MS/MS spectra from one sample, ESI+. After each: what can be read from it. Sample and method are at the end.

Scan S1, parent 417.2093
[69.0702:3] (C5H9+)
[74.0967:7]
[81.0702:5] (C6H9+)
[93.0701:4] (C7H9+)
[97.0656:3] (C6H9O+)
[103.0824:3]
[107.0851:3] (C8H11+)
[109.0649:3] (C7H9O+)
[109.1015:4] (C8H13+)
[110.0596:3]
[119.0853:5] (C9H11+)
[123.0806:3] (C8H11O+)
[135.0807:5] (C9H11O+)
[147.0798:3] (C10H11O+)
[173.0963:3] (C12H13O+)
[175.1106:3]
[187.1111:5] (C13H15O+)
[189.0914:3] (C12H13O2+)
[199.1118:4] (C14H15O+)
[215.1053:3]
[223.1487:4] (C17H19+)
[273.1673:13] (C12H26NaO5+)
[297.1817:3]
[303.3205:4]
[345.1881:19] (C15H30NaO7+ loss of C3H4O2)
[359.2026:9]
[399.1945:8]
[417.2076:100] (precursor)
What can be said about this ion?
C18H34NaO9+; most likely C18H34O9 as [M+Na]+. No structure assigned. Class: Carboxylic acids and derivatives. Another ion of the same compound would help confirm this. Estimated probability 0.91. Elutes at 5.9 min.

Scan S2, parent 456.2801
[57.0342:4] (C3H5O+)
[59.0498:100] (C3H7O+)
[74.0970:19]
[85.0650:2]
[87.0446:52] (C4H7O2+)
[89.0601:3]
[101.0598:3]
[103.0753:5] (C5H11O2+)
[117.0548:79] (C5H9O3+)
[117.0909:5] (C6H13O2+)
[127.0752:2]
[131.0704:30] (C6H11O3+)
[175.0961:3]
[228.1012:10] (C14H14NO2+)
What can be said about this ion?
C20H42NO10+; most likely C20H38O10 as [M+NH4]+. No structure assigned. Estimated probability 0.91. Elutes at 6.0 min.

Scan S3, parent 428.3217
[57.0341:7] (C3H5O+)
[57.0706:6] (C4H9+)
[59.0498:100] (C3H7O+)
[74.0970:46]
[101.0600:4] (C5H9O2+)
[103.0757:53] (C5H11O2+)
[117.0909:9] (C6H13O2+)
[123.0803:4]
[131.0850:3]
[133.0859:3]
[161.1169:10] (C8H17O3+)
[262.8894:3]
[303.3284:5]
[357.1642:4]
[363.0853:4]
Identity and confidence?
Composition C20H46NO8+; not identified further. Class: Organooxygen compounds. Estimated probability 0.98. Elutes at 5.8 min.

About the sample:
Source given for the study: environmental samples
Instrument: Q Exactive HF
Preparation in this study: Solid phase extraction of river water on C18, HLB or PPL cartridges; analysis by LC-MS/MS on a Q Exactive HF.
Material: river water dissolved organic matter
Extract: C18 solid phase extraction
Title: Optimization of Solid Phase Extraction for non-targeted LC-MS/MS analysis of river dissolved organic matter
